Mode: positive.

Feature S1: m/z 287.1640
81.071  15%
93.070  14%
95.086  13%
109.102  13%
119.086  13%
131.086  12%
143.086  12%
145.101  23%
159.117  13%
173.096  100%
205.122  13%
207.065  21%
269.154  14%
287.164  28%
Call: Ion formula C18H23O3+; adduct and structure open. (p = 1.00). It comes off at 9.3 min.
Peak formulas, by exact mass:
287.164 = precursor
269.154 = C18H21O2+ (loss of H2O)
205.122 = C13H17O2+ (loss of C5H6O)
173.096 = C12H13O+
159.117 = C12H15+
145.101 = C11H13+
143.086 = C11H11+
131.086 = C10H11+
119.086 = C9H11+
109.102 = C8H13+
95.086 = C7H11+
93.070 = C7H9+
81.071 = C6H9+

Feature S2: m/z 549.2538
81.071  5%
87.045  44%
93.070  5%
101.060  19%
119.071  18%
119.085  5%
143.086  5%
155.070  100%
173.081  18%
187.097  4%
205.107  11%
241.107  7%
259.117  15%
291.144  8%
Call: Tentative composition C25H41O13+. (p = 0.89). It comes off at 9.2 min.
Peak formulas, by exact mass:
291.144 = C13H23O7+
259.117 = C12H19O6+
241.107 = C12H17O5+
205.107 = C9H17O5+
187.097 = C9H15O4+
173.081 = C8H13O4+
155.070 = C8H11O3+
143.086 = C11H11+
119.085 = C9H11+
119.071 = C5H11O3+
101.060 = C5H9O2+
93.070 = C7H9+
87.045 = C4H7O2+
81.071 = C6H9+

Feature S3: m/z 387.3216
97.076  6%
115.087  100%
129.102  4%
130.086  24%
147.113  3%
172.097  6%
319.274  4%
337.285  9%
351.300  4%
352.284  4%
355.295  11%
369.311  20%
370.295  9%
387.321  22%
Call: Ion C21H43N2O4+, likely [M+H]+ of C21H42N2O4; structure open. Likely class: Carboxylic acids and derivatives. (p = 1.00). It comes off at 9.3 min.
Peak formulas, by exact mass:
387.321 = precursor
370.295 = C21H40NO4+ (loss of NH3)
369.311 = C21H41N2O3+ (loss of H2O)
355.295 = C20H39N2O3+ (loss of CH4O)
352.284 = C21H38NO3+ (loss of H2O + NH3)
337.285 = C20H37N2O2+ (loss of CH6O2)
319.274 = C20H35N2O+ (loss of CH8O3)
172.097 = C8H14NO3+
130.086 = C6H12NO2+
129.102 = C6H13N2O+
115.087 = C5H11N2O+
97.076 = C5H9N2+

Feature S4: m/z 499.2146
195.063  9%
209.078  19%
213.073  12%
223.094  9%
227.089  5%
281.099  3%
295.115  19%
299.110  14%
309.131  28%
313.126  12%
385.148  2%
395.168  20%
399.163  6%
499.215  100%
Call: Ion C22H36NaO11+, likely [M+Na]+ of C22H36O11; structure open. (p = 0.98). It comes off at 9.1 min.
Peak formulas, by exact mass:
499.215 = precursor
399.163 = C17H28NaO9+
395.168 = C18H28NaO8+
385.148 = C16H26NaO9+
313.126 = C13H22NaO7+
309.131 = C14H22NaO6+
299.110 = C12H20NaO7+
295.115 = C13H20NaO6+
281.099 = C12H18NaO6+
227.089 = C9H16NaO5+
223.094 = C10H16NaO4+
213.073 = C8H14NaO5+
209.078 = C9H14NaO4+
195.063 = C8H12NaO4+

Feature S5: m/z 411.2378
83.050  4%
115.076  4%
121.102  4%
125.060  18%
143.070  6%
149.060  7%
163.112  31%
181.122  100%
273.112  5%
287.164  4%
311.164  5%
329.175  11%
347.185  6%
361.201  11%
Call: Ion C22H35O7+, likely [M+H]+ of C22H34O7; structure open. (p = 0.91). It comes off at 9.2 min.
Peak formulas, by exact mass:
361.201 = C21H29O5+ (loss of CH6O2)
347.185 = C20H27O5+ (loss of C2H8O2)
329.175 = C20H25O4+ (loss of C2H10O3)
311.164 = C20H23O3+
181.122 = C11H17O2+
163.112 = C11H15O+
149.060 = C9H9O2+
143.070 = C7H11O3+
125.060 = C7H9O2+
121.102 = C9H13+
115.076 = C6H11O2+

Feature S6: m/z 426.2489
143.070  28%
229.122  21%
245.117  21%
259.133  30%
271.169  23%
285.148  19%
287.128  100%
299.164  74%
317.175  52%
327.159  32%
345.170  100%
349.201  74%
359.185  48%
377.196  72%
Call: Ion C22H36NO7+, likely [M+NH4]+ of C22H32O7; structure open. (p = 0.99). It comes off at 9.1 min.
Peak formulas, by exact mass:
377.196 = C21H29O6+ (loss of CH7NO)
359.185 = C21H27O5+ (loss of CH9NO2)
349.201 = C20H29O5+ (loss of C2H7NO2)
345.170 = C20H25O5+ (loss of C2H11NO2)
327.159 = C20H23O4+ (loss of C2H13NO3)
317.175 = C19H25O4+
299.164 = C19H23O3+
229.122 = C15H17O2+
143.070 = C7H11O3+

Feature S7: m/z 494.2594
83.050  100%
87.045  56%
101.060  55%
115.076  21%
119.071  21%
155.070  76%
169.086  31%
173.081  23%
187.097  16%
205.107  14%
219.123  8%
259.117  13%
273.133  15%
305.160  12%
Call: Ion C22H40NO11+, likely [M+NH4]+ of C22H36O11; structure open. Likely class: Carboxylic acids and derivatives. (p = 0.96). It comes off at 9.0 min.
Peak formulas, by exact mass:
305.160 = C14H25O7+
273.133 = C13H21O6+
259.117 = C12H19O6+
219.123 = C10H19O5+
205.107 = C9H17O5+
187.097 = C9H15O4+
173.081 = C8H13O4+
169.086 = C9H13O3+
155.070 = C8H11O3+
119.071 = C5H11O3+
115.076 = C6H11O2+
101.060 = C5H9O2+
87.045 = C4H7O2+
83.050 = C5H7O+

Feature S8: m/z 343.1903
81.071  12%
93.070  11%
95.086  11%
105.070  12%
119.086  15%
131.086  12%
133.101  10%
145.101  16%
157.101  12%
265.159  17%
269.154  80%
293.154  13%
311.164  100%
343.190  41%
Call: Ion formula C21H27O4+; adduct and structure open. (p = 1.00). It comes off at 9.4 min.
Peak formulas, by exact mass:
343.190 = precursor
311.164 = C20H23O3+ (loss of CH4O)
293.154 = C20H21O2+ (loss of CH6O2)
269.154 = C18H21O2+ (loss of C3H6O2)
265.159 = C19H21O+ (loss of C2H6O3)
157.101 = C12H13+
145.101 = C11H13+
133.101 = C10H13+
131.086 = C10H11+
119.086 = C9H11+
105.070 = C8H9+
95.086 = C7H11+
93.070 = C7H9+
81.071 = C6H9+

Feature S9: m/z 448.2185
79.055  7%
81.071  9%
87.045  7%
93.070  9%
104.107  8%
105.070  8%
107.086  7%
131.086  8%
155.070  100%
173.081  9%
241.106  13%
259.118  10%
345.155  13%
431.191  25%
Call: Ion C20H34NO10+, likely [M+NH4]+ of C20H30O10; structure open. (p = 0.93). It comes off at 9.4 min.
Structure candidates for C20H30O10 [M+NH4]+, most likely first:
0.47 CC1CC(=O)OC(C)CC(=O)OC(C)CC(=O)OC(C)CC(=O)OC(C)CC(=O)O1
0.53 other
Peak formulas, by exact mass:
431.191 = C20H31O10+ (loss of NH3)
345.155 = C16H25O8+
259.118 = C12H19O6+
241.106 = C12H17O5+
173.081 = C8H13O4+
155.070 = C8H11O3+
131.086 = C10H11+
107.086 = C8H11+
105.070 = C8H9+
93.070 = C7H9+
87.045 = C4H7O2+
81.071 = C6H9+
79.055 = C6H7+

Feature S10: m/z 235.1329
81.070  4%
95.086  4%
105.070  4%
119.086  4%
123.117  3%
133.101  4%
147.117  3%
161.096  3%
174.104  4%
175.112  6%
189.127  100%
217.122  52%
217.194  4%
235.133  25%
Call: Level 3: related to the [M+H]+ ion of Terrecyclic Acid, C=C1C(=O)CC2C3CCC(C(=O)O)C12CC3(C)C, with -CH2 (-14.0157 Da). Formula C14H18O3, [M+H]+. The scaffold is a hypothesis. It comes off at 9.3 min.
Peak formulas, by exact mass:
235.133 = precursor
217.122 = C14H17O2+ (loss of H2O)
189.127 = C13H17O+ (loss of CH2O2)
175.112 = C12H15O+ (loss of C2H4O2)
161.096 = C11H13O+ (loss of C3H6O2)
147.117 = C11H15+ (loss of C3H4O3)
133.101 = C10H13+
119.086 = C9H11+
105.070 = C8H9+
95.086 = C7H11+
81.070 = C6H9+

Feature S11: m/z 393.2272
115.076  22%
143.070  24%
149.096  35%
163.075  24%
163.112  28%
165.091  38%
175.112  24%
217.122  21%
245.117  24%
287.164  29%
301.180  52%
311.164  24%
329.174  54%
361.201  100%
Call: Ion formula C22H33O6+; adduct and structure open. (p = 0.97). It comes off at 9.5 min.
Peak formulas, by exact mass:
361.201 = C21H29O5+ (loss of CH4O)
329.174 = C20H25O4+ (loss of C2H8O2)
311.164 = C20H23O3+ (loss of C2H10O3)
301.180 = C19H25O3+ (loss of C3H8O3)
287.164 = C18H23O3+
245.117 = C15H17O3+
217.122 = C14H17O2+
175.112 = C12H15O+
165.091 = C10H13O2+
163.112 = C11H15O+
163.075 = C10H11O2+
149.096 = C10H13O+
143.070 = C7H11O3+
115.076 = C6H11O2+

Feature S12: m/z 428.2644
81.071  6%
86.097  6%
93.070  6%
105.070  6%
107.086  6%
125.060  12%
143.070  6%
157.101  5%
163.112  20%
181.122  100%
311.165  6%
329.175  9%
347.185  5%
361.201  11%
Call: Ion C22H38NO7+, likely [M+NH4]+ of C22H34O7; structure open. (p = 0.98). It comes off at 9.3 min.
Peak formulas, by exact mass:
361.201 = C21H29O5+ (loss of CH9NO2)
347.185 = C20H27O5+ (loss of C2H11NO2)
329.175 = C20H25O4+ (loss of C2H13NO3)
311.165 = C20H23O3+
181.122 = C11H17O2+
163.112 = C11H15O+
157.101 = C12H13+
143.070 = C7H11O3+
125.060 = C7H9O2+
107.086 = C8H11+
105.070 = C8H9+
93.070 = C7H9+
81.071 = C6H9+

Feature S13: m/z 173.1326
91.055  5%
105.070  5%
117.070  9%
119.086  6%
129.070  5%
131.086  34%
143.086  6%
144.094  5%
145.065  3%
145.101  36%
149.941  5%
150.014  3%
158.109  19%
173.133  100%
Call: Ion formula C13H17+; adduct and structure open. (p = 1.00). It comes off at 9.5 min.
Peak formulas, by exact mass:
173.133 = precursor
158.109 = C12H14+•
145.101 = C11H13+ (loss of C2H4)
144.094 = C11H12+•
143.086 = C11H11+ (loss of C2H6)
131.086 = C10H11+ (loss of C3H6)
129.070 = C10H9+ (loss of C3H8)
119.086 = C9H11+ (loss of C4H6)
117.070 = C9H9+ (loss of C4H8)
105.070 = C8H9+ (loss of C5H8)
91.055 = C7H7+ (loss of C6H10)

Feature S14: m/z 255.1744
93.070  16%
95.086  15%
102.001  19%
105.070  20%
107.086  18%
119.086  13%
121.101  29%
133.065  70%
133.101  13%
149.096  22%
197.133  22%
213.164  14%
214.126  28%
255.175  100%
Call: Ion formula C18H23O+; adduct and structure open. (p = 0.94). It comes off at 9.4 min.
Peak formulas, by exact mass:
255.175 = precursor
213.164 = C16H21+ (loss of C2H2O)
197.133 = C15H17+ (loss of C3H6O)
149.096 = C10H13O+
133.101 = C10H13+
133.065 = C9H9O+
121.101 = C9H13+
119.086 = C9H11+
107.086 = C8H11+
105.070 = C8H9+
95.086 = C7H11+
93.070 = C7H9+

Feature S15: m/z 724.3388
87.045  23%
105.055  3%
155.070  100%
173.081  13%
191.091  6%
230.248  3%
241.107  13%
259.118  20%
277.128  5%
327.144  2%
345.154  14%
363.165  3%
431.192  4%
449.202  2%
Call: Ion C32H54NO17+, likely [M+NH4]+ of C32H50O17; structure open. Likely class: Carboxylic acids and derivatives. (p = 1.00). It comes off at 9.3 min.
Structure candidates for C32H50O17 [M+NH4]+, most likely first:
0.24 CC(O)CC(=O)OC(C)CC(=O)OC(C)CC(=O)OC(C)CC(=O)OC(C)CC(=O)OC(C)CC(=O)OC(C)CC(=O)OC(C)CC(=O)O (in silico)
0.76 other
Peak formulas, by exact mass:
431.192 = C20H31O10+
345.154 = C16H25O8+
277.128 = C12H21O7+
259.118 = C12H19O6+
241.107 = C12H17O5+
191.091 = C8H15O5+
173.081 = C8H13O4+
155.070 = C8H11O3+
87.045 = C4H7O2+

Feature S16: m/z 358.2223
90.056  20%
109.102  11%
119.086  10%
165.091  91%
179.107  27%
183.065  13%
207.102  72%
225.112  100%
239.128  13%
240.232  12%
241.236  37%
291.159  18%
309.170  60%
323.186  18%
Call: Ion formula C18H32NO6+; adduct and structure open. (p = 1.00). It comes off at 9.2 min.
Peak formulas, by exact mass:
323.186 = C18H27O5+ (loss of H2O + NH3)
309.170 = C17H25O5+ (loss of CH7NO)
291.159 = C17H23O4+ (loss of CH9NO2)
240.232 = C15H30NO+
239.128 = C13H19O4+
225.112 = C12H17O4+
183.065 = C9H11O4+
179.107 = C11H15O2+
165.091 = C10H13O2+
119.086 = C9H11+
109.102 = C8H13+

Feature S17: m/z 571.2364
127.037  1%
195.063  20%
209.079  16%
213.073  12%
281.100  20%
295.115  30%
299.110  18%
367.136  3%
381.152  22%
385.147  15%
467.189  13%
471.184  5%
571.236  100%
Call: Ion C25H40NaO13+, likely [M+Na]+ of C25H40O13; structure open. Likely class: Carboxylic acids and derivatives. (p = 0.99). It comes off at 9.2 min.
Structure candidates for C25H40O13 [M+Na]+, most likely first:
0.18 COC(=O)CC(C)OC(=O)CC(C)OC(=O)CC(C)OC(=O)CC(C)OC(=O)CC(C)OC(=O)CC(C)O (in silico)
0.04 CCC(O)C(=O)OC(CC)C(=O)OC(CC)C(=O)OC(CC)C(=O)OC(CC)C(=O)OC(CC)C(=O)OC
0.78 other
Peak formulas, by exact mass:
571.236 = precursor
471.184 = C20H32NaO11+
467.189 = C21H32NaO10+
385.147 = C16H26NaO9+
381.152 = C17H26NaO8+
367.136 = C16H24NaO8+
299.110 = C12H20NaO7+
295.115 = C13H20NaO6+
281.100 = C12H18NaO6+
213.073 = C8H14NaO5+
209.079 = C9H14NaO4+
195.063 = C8H12NaO4+

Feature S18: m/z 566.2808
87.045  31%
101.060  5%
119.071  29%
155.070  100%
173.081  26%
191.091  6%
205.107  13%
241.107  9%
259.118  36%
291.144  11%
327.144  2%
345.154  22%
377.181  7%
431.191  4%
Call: Ion C25H44NO13+, likely [M+NH4]+ of C25H40O13; structure open. Likely class: Carboxylic acids and derivatives. (p = 0.99). It comes off at 9.3 min.
Structure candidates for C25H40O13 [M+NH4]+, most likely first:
0.16 COC(=O)CC(C)OC(=O)CC(C)OC(=O)CC(C)OC(=O)CC(C)OC(=O)CC(C)OC(=O)CC(C)O (in silico)
0.84 other
Peak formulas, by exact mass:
431.191 = C20H31O10+
377.181 = C17H29O9+
345.154 = C16H25O8+
291.144 = C13H23O7+
259.118 = C12H19O6+
241.107 = C12H17O5+
205.107 = C9H17O5+
191.091 = C8H15O5+
173.081 = C8H13O4+
155.070 = C8H11O3+
119.071 = C5H11O3+
101.060 = C5H9O2+
87.045 = C4H7O2+

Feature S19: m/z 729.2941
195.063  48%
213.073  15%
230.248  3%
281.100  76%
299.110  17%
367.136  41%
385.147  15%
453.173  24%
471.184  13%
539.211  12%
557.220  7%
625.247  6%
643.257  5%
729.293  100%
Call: Ion C32H50NaO17+, likely [M+Na]+ of C32H50O17; structure open. Likely class: Carboxylic acids and derivatives. (p = 0.98). It comes off at 9.3 min.
Structure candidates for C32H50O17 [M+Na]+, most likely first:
0.23 CC(O)CC(=O)OC(C)CC(=O)OC(C)CC(=O)OC(C)CC(=O)OC(C)CC(=O)OC(C)CC(=O)OC(C)CC(=O)OC(C)CC(=O)O (in silico)
0.77 other
Peak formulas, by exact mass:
729.293 = precursor
643.257 = C28H44NaO15+ (loss of C4H6O2)
625.247 = C28H42NaO14+
557.220 = C24H38NaO13+
539.211 = C24H36NaO12+
471.184 = C20H32NaO11+
453.173 = C20H30NaO10+
385.147 = C16H26NaO9+
367.136 = C16H24NaO8+
299.110 = C12H20NaO7+
281.100 = C12H18NaO6+
213.073 = C8H14NaO5+
195.063 = C8H12NaO4+

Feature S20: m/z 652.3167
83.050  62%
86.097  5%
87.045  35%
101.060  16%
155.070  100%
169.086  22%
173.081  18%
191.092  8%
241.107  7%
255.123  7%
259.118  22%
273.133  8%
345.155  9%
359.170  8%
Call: Ion C29H50NO15+, likely [M+NH4]+ of C29H46O15; structure open. Likely class: Carboxylic acids and derivatives. (p = 0.98). It comes off at 9.2 min.
Peak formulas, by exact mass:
359.170 = C17H27O8+
345.155 = C16H25O8+
273.133 = C13H21O6+
259.118 = C12H19O6+
255.123 = C13H19O5+
241.107 = C12H17O5+
191.092 = C8H15O5+
173.081 = C8H13O4+
169.086 = C9H13O3+
155.070 = C8H11O3+
101.060 = C5H9O2+
87.045 = C4H7O2+
83.050 = C5H7O+

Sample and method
Study organism: Lingulodinium
MS platform: Q Exactive
Study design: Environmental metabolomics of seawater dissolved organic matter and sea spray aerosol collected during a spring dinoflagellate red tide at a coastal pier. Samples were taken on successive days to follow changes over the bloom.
Sample: material: seawater dissolved organic matter (PPL extracted); method: positive mode; setting: coastal pier, red tide bloom
Project: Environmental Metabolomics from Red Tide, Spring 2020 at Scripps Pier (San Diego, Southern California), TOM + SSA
